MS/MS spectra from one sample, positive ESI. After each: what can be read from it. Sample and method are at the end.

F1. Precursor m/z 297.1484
81.0700:13[C6H9+] 95.0854:10[C7H11+] 105.0698:14[C8H9+] 107.0857:5[C8H11+] 109.1013:7[C8H13+] 111.0807:4[C7H11O+] 119.0859:5[C9H11+] 121.1013:7[C9H13+] 123.0804:5[C8H11O+] 211.0963:4 223.0752:14[C15H11O2+ (C4H10O lost)] 232.9287:7 241.0859:27[C15H13O3+ (C4H8 lost)] 250.9390:6 261.2220:4 279.1382:6[C19H19O2+ (H2O lost)] 279.2316:18 297.1492:100[C19H21O3+ precursor]
What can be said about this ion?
Composition C19H21O3+; not identified further. Confidence 0.99. It comes off at 587 s.

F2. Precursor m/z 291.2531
83.0857:3 85.1014:26[C6H13+] 89.0598:100 95.0855:2 97.1015:1 99.1170:1 105.0702:1 107.0706:6[C4H11O3+] 107.0858:1 109.1012:2 121.1014:1 130.0865:4 133.0860:17 151.0966:30[C6H15O4+] 215.1806:1 273.1863:2
Which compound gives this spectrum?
Composition C16H35O4+; not identified further. Class: Organooxygen compounds. Confidence 1.00. It comes off at 623 s.

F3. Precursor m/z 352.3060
81.0701:4[C6H9+] 83.0861:4 85.1013:19[C6H13+] 89.0598:100 95.0857:5[C7H11+] 99.1174:3 107.0705:7[C4H11O3+] 109.1013:2 123.1168:3 133.0860:41 151.0968:7[C6H15O4+] 177.1124:9 185.1532:3 185.1900:2 195.1228:34[C8H19O5+] 229.2164:6 311.1985:6 335.2794:45[C18H39O5+ (NH3 lost)]
Best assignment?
C18H42NO5+; most likely C18H38O5 as [M+NH4]+. No structure assigned. Class: Organooxygen compounds. Confidence 0.98. It comes off at 624 s.
Ranked candidates for C18H38O5 [M+NH4]+: 2-[2-[2-(2-decoxyethoxy)ethoxy]ethoxy]ethanol, CCCCCCCCCCOCCOCCOCCOCCO: 0.37; 2-[2-[2-[2-(8-methylnonoxy)ethoxy]ethoxy]ethoxy]ethanol, CC(C)CCCCCCCOCCOCCOCCOCCO: 0.05; something else: 0.58

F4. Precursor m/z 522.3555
86.0966:19[C5H12N+] 104.1071:79[C5H14NO+] 124.9999:7[C2H6O4P+] 184.0735:100[C5H15NO4P+] 258.1100:1 339.2885:2 504.3449:8[C26H51NO6P+ (H2O lost)] 522.3562:18[C26H53NO7P+ precursor]
Annotation?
Fragments are those of a lysophosphatidylcholine. Mass fits LPC 18:1, C26H52NO7P, as [M+H]+. It comes off at 624 s.

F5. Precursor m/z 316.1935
85.0648:7[C5H9O+] 95.0854:5[C7H11+] 102.0913:10[C5H12NO+] 106.0862:6[C4H12NO2+] 113.0417:5[C6H9S+] 120.1017:8[C5H14NO2+] 127.0576:5[C7H11S+] 135.1166:11[C10H15+] 149.0600:7[C9H9O2+] 150.0630:5 157.1041:4[C9H17S+] 169.1045:93[C10H17S+] 181.1224:5[C11H17O2+] 186.1311:24[C10H20NS+] 215.1101:100[C11H19O2S+] 232.1366:54[C11H22NO2S+ (C5H8O lost)] 270.1886:10[C15H28NOS+ (CH2O2 lost)] 316.1977:6[C16H30NO3S+ precursor]
Annotation?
C16H30NO3S+; most likely C16H29NO3S as [M+H]+. No structure assigned. Confidence 0.94. It comes off at 596 s.

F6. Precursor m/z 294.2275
81.0704:7[C6H9+] 87.0441:97[C4H7O2+] 95.0855:9[C7H11+] 97.1012:7[C7H13+] 101.0960:6[C6H13O+] 107.0856:7[C8H11+] 109.1014:6[C8H13+] 115.1118:100[C7H15O+] 117.0909:36[C6H13O2+] 121.1005:7[C9H13+] 123.0809:8[C8H11O+] 129.9296:6 137.0961:6[C9H13O+] 173.1539:74[C10H21O2+] 249.2052:10[C13H29O4+ (CH3NO lost)] 256.2638:7 276.2040:6 277.2200:11
Which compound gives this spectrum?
C14H32NO5+; most likely C14H28O5 as [M+NH4]+. No structure assigned. Confidence 0.95. It comes off at 591 s.
Ranked candidates for C14H28O5 [M+NH4]+: 2-[2-(2-butoxypropoxy)propoxy]propyl formate, CCCCOC(C)COC(C)COC(C)COC=O: 0.09; CCCCOCC(C)OCC(C)OCC(C)OC=O (in silico): 0.07; CCCCOCCCOCCCOCCCOC=O (in silico): 0.03; 2-[2-(2-butan-2-yloxypropoxy)propoxy]propyl formate, CCC(C)OC(C)COC(C)COC(C)COC=O: 0.03; something else: 0.78

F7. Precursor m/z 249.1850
84.9597:1 95.0854:1 109.1011:1 119.0850:1 125.9865:1 133.1014:1 135.1160:1 137.0599:8[C8H9O2+] 143.9961:1 147.1170:2 161.0961:1 175.1117:1 179.1066:1 190.0973:1 193.1224:59[C12H17O2+ (C4H8 lost)] 203.1791:2 231.1747:1 249.1845:100[C16H25O2+ precursor]
Which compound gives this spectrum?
Composition C16H25O2+; not identified further. Confidence 1.00. It comes off at 620 s.

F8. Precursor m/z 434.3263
81.0699:2 85.0649:2 91.0544:2 93.0700:6[C7H9+] 95.0857:4 105.0614:2 112.1121:100[C7H14N+] 114.8892:2 119.0851:3 123.0803:3 142.1220:2 164.1432:2 177.1275:5[C12H17O+] 224.1571:3 398.3076:6 399.2551:3 416.3163:45[C26H42NO3+ (H2O lost)] 434.3271:77[C26H44NO4+ precursor]
What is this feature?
Composition C26H44NO4+; not identified further. Class: Steroids and steroid derivatives. Confidence 1.00. It comes off at 606 s.

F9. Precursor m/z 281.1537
81.0700:2 91.0545:2 95.0854:2 105.0700:2 119.0490:2 119.0856:3 133.0649:3 133.1014:2 163.0754:2 175.0756:100[C11H11O2+] 221.0640:2 221.1330:2 235.1118:6[C17H15O+ (C2H6O lost)] 235.1484:2 248.1196:4 253.1590:5[C18H21O+ (CO lost)] 263.1434:87[C19H19O+ (H2O lost)] 281.1542:41[C19H21O2+ precursor]
Best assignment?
C19H21O2+; most likely C19H20O2 as [M+H]+. No structure assigned. Confidence 0.83. It comes off at 619 s.

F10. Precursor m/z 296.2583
81.0700:33[C6H9+] 83.0856:8[C6H11+] 93.0700:12[C7H9+] 95.0855:34[C7H11+] 107.0855:11[C8H11+] 109.1012:45[C8H13+] 119.0855:18[C9H11+] 121.1011:11[C9H13+] 123.1166:13[C9H15+] 127.1117:100[C8H15O+] 135.1168:40[C10H15+] 137.0960:9[C9H13O+] 153.1274:17[C10H17O+] 169.1223:51[C10H17O2+] 170.1541:7[C10H20NO+] 261.2216:18[C18H29O+ (H2O + NH3 lost)] 279.2320:94[C18H31O2+ (NH3 lost)] 296.2586:30[C18H34NO2+ precursor]
Best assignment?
Composition C18H34NO2+; not identified further. Confidence 0.98. It comes off at 615 s.

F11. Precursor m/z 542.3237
86.0965:21[C5H12N+] 95.0856:1 104.1070:82[C5H14NO+] 124.9999:9[C2H6O4P+] 184.0733:100[C5H15NO4P+] 214.1439:2 254.2479:2 258.1104:1 289.2121:1 524.3149:8[C28H47NO6P+ (H2O lost)] 542.3245:16[C28H49NO7P+ precursor]
Best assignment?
LPC 20:5, C28H48NO7P, [M+H]+; lysophosphatidylcholine by its class-specific fragments. It comes off at 589 s.

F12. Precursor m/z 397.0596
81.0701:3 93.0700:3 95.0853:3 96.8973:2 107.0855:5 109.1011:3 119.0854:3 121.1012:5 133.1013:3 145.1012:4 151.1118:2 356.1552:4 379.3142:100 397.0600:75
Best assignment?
No confident match or formula. It comes off at 610 s.

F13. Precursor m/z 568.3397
83.9657:1 86.0965:17[C5H12N+] 104.1071:66[C5H14NO+] 124.9999:8[C2H6O4P+] 126.9019:1 175.7889:2 184.0734:100[C5H15NO4P+] 434.7961:2 439.8977:2 550.3232:8 568.3430:12[C30H51NO7P+ precursor]
Annotation?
LPC 22:6, C30H50NO7P, [M+H]+; lysophosphatidylcholine by its class-specific fragments. It comes off at 605 s.

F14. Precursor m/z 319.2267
95.0856:19[C7H11+] 105.0701:17[C8H9+] 107.0854:26[C8H11+] 109.1013:44[C8H13+] 121.1012:66[C9H13+] 123.1168:26[C9H15+] 135.0808:25[C9H11O+] 135.1168:17[C10H15+] 137.0963:19[C9H13O+] 147.1169:23[C11H15+] 151.1118:100[C10H15O+] 181.1228:18[C11H17O2+] 199.1489:17[C15H19+] 245.1536:23[C16H21O2+ (C4H10O lost)] 273.2216:66[C19H29O+ (CH2O2 lost)] 301.1802:34 301.2167:46[C20H29O2+ (H2O lost)] 319.2269:95[C20H31O3+ precursor]
Identity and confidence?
Composition C20H31O3+; not identified further. Confidence 1.00. It comes off at 587 s.

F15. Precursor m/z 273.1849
85.0285:50[C4H5O2+] 107.0856:11[C8H11+] 119.0854:13[C9H11+] 121.1012:14[C9H13+] 133.1012:18[C10H13+] 147.1167:10[C11H15+] 151.0756:21[C9H11O2+] 159.1165:9[C12H15+] 171.1167:11[C13H15+] 187.1481:25[C14H19+ (C4H6O2 lost)] 189.1276:9[C13H17O+ (C5H8O lost)] 189.1639:41[C14H21+ (C4H4O2 lost)] 191.1072:6[C12H15O2+ (C6H10 lost)] 213.1637:10[C16H21+ (C2H4O2 lost)] 215.1434:7[C15H19O+ (C3H6O lost)] 230.2476:9 255.1745:10[C18H23O+ (H2O lost)] 273.1853:100[C18H25O2+ precursor]
Best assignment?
Composition C18H25O2+; not identified further. Confidence 0.99. It comes off at 608 s.

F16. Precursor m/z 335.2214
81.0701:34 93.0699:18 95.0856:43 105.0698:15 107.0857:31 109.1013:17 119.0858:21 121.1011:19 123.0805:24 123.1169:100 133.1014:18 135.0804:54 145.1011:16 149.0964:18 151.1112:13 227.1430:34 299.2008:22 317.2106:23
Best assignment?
Unassigned. It comes off at 607 s.

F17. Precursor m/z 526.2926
79.0544:17[C6H7+] 81.0700:13[C6H9+] 91.0542:21[C7H7+] 93.0699:20[C7H9+] 95.0855:12[C7H11+] 105.0699:15[C8H9+] 107.0855:9[C8H11+] 117.0698:10[C9H9+] 119.0855:11[C9H11+] 121.1011:6[C9H13+] 131.0855:10[C10H11+] 133.1010:7[C10H13+] 143.0854:4[C11H11+] 145.1012:7[C11H13+] 147.1172:4[C11H15+] 159.1165:4 171.1167:3 385.2738:100[C25H37O3+]
Identity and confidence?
LPE 22:6, C27H44NO7P, [M+H]+; lysophosphatidylethanolamine by its class-specific fragments. It comes off at 595 s.

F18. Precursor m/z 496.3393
86.0965:18[C5H12N+] 104.1070:81[C5H14NO+] 124.9998:7[C2H6O4P+] 184.0733:100[C5H15NO4P+] 258.1103:1 313.2736:3 478.3294:8[C24H49NO6P+ (H2O lost)] 496.3400:19[C24H51NO7P+ precursor]
What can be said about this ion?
LPC 16:0, C24H50NO7P, [M+H]+; lysophosphatidylcholine by its class-specific fragments. It comes off at 616 s.

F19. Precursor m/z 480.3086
81.0700:6[C6H9+] 83.0858:6[C6H11+] 95.0856:11[C7H11+] 97.1013:6[C7H13+] 107.0851:5[C8H11+] 121.1009:8[C9H13+] 135.1169:6[C10H15+] 155.0109:8[C3H8O5P+] 168.0786:24[C5H15NO3P+] 193.9584:5 308.2938:9[C20H38NO+] 339.2898:100[C21H39O3+] 371.1642:7 439.2473:7
Identity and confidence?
Lipid: LPE 18:1 (C23H46NO7P, [M+H]+). Double-bond position and branching are not determined. It comes off at 621 s.

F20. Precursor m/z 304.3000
80.0496:1 81.0702:1 91.0543:40[C7H7+] 95.0857:1 109.1015:1 212.2374:23[C14H30N+ (C7H8 lost)] 259.2430:1 263.1990:1 304.3000:100[C21H38N+ precursor]
What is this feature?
Composition C21H38N+; not identified further. Class: Benzene and substituted derivatives. Confidence 1.00. It comes off at 626 s.

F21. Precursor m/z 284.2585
81.0701:89[C6H9+] 83.0857:47[C6H11+] 95.0857:80[C7H11+] 97.1012:48[C7H13+] 109.1011:55[C8H13+] 111.1170:26[C8H15+] 116.1435:41[C7H18N+] 123.1170:54[C9H15+] 141.1275:100[C9H17O+] 147.1167:26[C11H15+] 161.1326:23 186.2219:21[C12H28N+ (C5H6O2 lost)] 231.2108:69[C17H27+ (2 H2O + NH3 lost)] 243.1361:52 249.2211:61[C17H29O+ (H2O + NH3 lost)] 266.2189:21 267.2319:38[C17H31O2+ (NH3 lost)] 284.2592:57[C17H34NO2+ precursor]
Identity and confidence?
Composition C17H34NO2+; not identified further. Confidence 1.00. It comes off at 618 s.

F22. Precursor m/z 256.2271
81.0700:66[C6H9+] 83.0857:54[C6H11+] 93.0699:18[C7H9+] 95.0856:100[C7H11+] 97.1012:71[C7H13+] 107.0855:26[C8H11+] 109.1013:61[C8H13+] 111.1168:35[C8H15+] 119.0856:15[C9H11+] 121.1012:39[C9H13+] 123.1169:27[C9H15+] 133.1013:21[C10H13+] 139.1117:21[C9H15O+] 147.1167:31 161.1327:16[C12H17+ (C3H13NO2 lost)] 203.1795:56[C15H23+ (2 H2O + NH3 lost)] 221.1899:35[C15H25O+ (H2O + NH3 lost)] 256.2281:28[C15H30NO2+ precursor]
Which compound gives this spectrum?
Composition C15H30NO2+; not identified further. Confidence 0.99. It comes off at 611 s.

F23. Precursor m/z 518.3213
86.0965:16[C5H12N+] 95.0856:1[C7H11+] 104.1070:100[C5H14NO+] 123.1165:1 146.9818:17[C2H5NaO4P+] 313.2736:11[C19H37O3+] 415.2209:2[C19H37NaO6P+] 459.2484:59[C21H41NaO7P+ (C3H9N lost)] 518.3217:15[C24H50NNaO7P+ precursor]
Identity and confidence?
LPC 16:0, C24H50NO7P, [M+Na]+ (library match). Class: lysophosphatidylcholine. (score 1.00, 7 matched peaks). It comes off at 616 s.

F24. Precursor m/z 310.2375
81.0701:15[C6H9+] 93.0701:12[C7H9+] 95.0490:11[C6H7O+] 95.0857:11[C7H11+] 107.0857:14[C8H11+] 109.1012:16[C8H13+] 121.1013:15[C9H13+] 127.1116:42[C8H15O+] 131.0855:35[C10H11+] 147.1167:10[C11H15+] 149.0962:50[C10H13O+] 179.1425:25[C12H19O+] 203.1063:23 247.2057:100[C17H27O+ (CH5NO2 lost)] 275.2002:79[C18H27O2+ (H2O + NH3 lost)] 292.2275:17[C18H30NO2+ (H2O lost)] 293.2107:43[C18H29O3+ (NH3 lost)] 310.2346:31[C18H32NO3+ precursor]
Identity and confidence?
Composition C18H32NO3+; not identified further. Confidence 1.00. It comes off at 592 s.

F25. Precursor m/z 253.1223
81.0700:1 91.0542:2 95.0857:1 105.0334:5[C7H5O+] 107.0852:1 109.1015:1 119.0856:3 123.0806:1 175.0754:93[C11H11O2+ (C6H6 lost)] 178.0778:2 179.0856:1 193.1013:3 207.0806:11[C15H11O+ (C2H6O lost)] 211.1124:1 219.0803:2 220.0889:4 235.1119:100[C17H15O+ (H2O lost)] 253.1222:71[C17H17O2+ precursor]
What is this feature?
C17H17O2+; most likely C17H16O2 as [M+H]+. No structure assigned. Confidence 0.99. It comes off at 589 s.

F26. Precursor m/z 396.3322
85.1013:27[C6H13+] 87.0444:3 89.0598:100[C4H9O2+] 123.1169:3 133.0860:55[C6H13O3+] 141.1639:3 151.0971:7[C6H15O4+] 177.1124:10[C8H17O4+] 229.2160:7 229.7405:3 239.1487:26[C10H23O6+] 249.0546:8 267.0658:14 280.1300:3 355.1880:3 379.1950:4 379.3056:34[C20H43O6+ (NH3 lost)] 396.3340:18[C20H46NO6+ precursor]
What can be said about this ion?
C20H46NO6+; most likely C20H42O6 as [M+NH4]+. No structure assigned. Class: Organooxygen compounds. Confidence 0.95. It comes off at 624 s.
Ranked candidates for C20H42O6 [M+NH4]+: 2-[2-[2-[2-(2-decoxyethoxy)ethoxy]ethoxy]ethoxy]ethanol, CCCCCCCCCCOCCOCCOCCOCCOCCO: 0.52; CCCCC(C)CCCCOCCOCCOCCOCCOCCO: 0.06; CCCCCCC(C)CCOCCOCCOCCOCCOCCO: 0.05; CC(C)CCCCCCCOCCOCCOCCOCCOCCO: 0.04; CCCCCC(C)CCCOCCOCCOCCOCCOCCO: 0.04; something else: 0.29

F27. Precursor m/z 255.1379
91.0542:19[C7H7+] 105.0335:100[C7H5O+] 115.0542:18[C9H7+] 131.0855:9[C10H11+] 135.0804:5[C9H11O+] 149.0962:8[C10H13O+] 159.0804:20[C11H11O+ (C6H8O lost)] 163.0755:10[C10H11O2+ (C7H8 lost)] 167.0855:5[C13H11+ (C4H8O2 lost)] 179.0853:6[C14H11+ (C3H8O2 lost)] 194.1089:17[C15H14+•] 195.1380:7 199.0751:9[C13H11O2+ (C4H8 lost)] 209.1325:38[C16H17+ (CH2O2 lost)] 222.1040:32[C16H14O+•] 227.1432:24[C16H19O+ (CO lost)] 237.1274:28[C17H17O+ (H2O lost)] 255.1379:37[C17H19O2+ precursor]
What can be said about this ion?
Composition C17H19O2+; not identified further. Confidence 1.00. It comes off at 595 s.

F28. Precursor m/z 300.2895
81.0701:5[C6H9+] 83.0860:4[C6H11+] 85.1014:3 86.0602:3 93.0698:3 95.0857:6[C7H11+] 97.1012:4 99.0917:3 100.0755:6[C5H10NO+] 104.0708:4[C4H10NO2+] 107.0860:3 109.1013:4 121.1012:3 241.2161:45[C15H29O2+ (C3H9N lost)] 252.2686:12[C17H34N+ (CH4O2 lost)] 264.2679:8[C18H34N+ (2 H2O lost)] 282.2791:100[C18H36NO+ (H2O lost)] 300.2910:46[C18H38NO2+ precursor]
Best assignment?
C18H38NO2+; most likely C18H37NO2 as [M+H]+. No structure assigned. Confidence 0.77. It comes off at 600 s.

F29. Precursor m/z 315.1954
81.0700:7[C6H9+] 83.0855:6[C6H11+] 95.0857:6[C7H11+] 107.0855:9[C8H11+] 109.0649:6[C7H9O+] 109.1013:7[C8H13+] 121.1012:9[C9H13+] 159.1168:7[C12H15+] 173.1328:8[C13H17+] 187.1117:100[C13H15O+] 199.1120:9[C14H15O+] 213.1277:8[C15H17O+] 227.1433:9[C16H19O+ (C4H8O2 lost)] 229.1954:40[C17H25+ (C3H2O3 lost)] 255.1750:6[C18H23O+ (C2H4O2 lost)] 269.1900:12[C19H25O+ (CH2O2 lost)] 297.1853:44[C20H25O2+ (H2O lost)] 315.1956:89[C20H27O3+ precursor]
What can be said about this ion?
Composition C20H27O3+; not identified further. Class: Prenol lipids. Confidence 1.00. It comes off at 609 s.

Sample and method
Source given for the study: environmental samples
Mass spectrometer: Q Exactive
This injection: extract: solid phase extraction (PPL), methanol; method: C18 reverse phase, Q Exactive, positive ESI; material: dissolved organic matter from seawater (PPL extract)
Data set: Lab ETNP 2017 and 2018
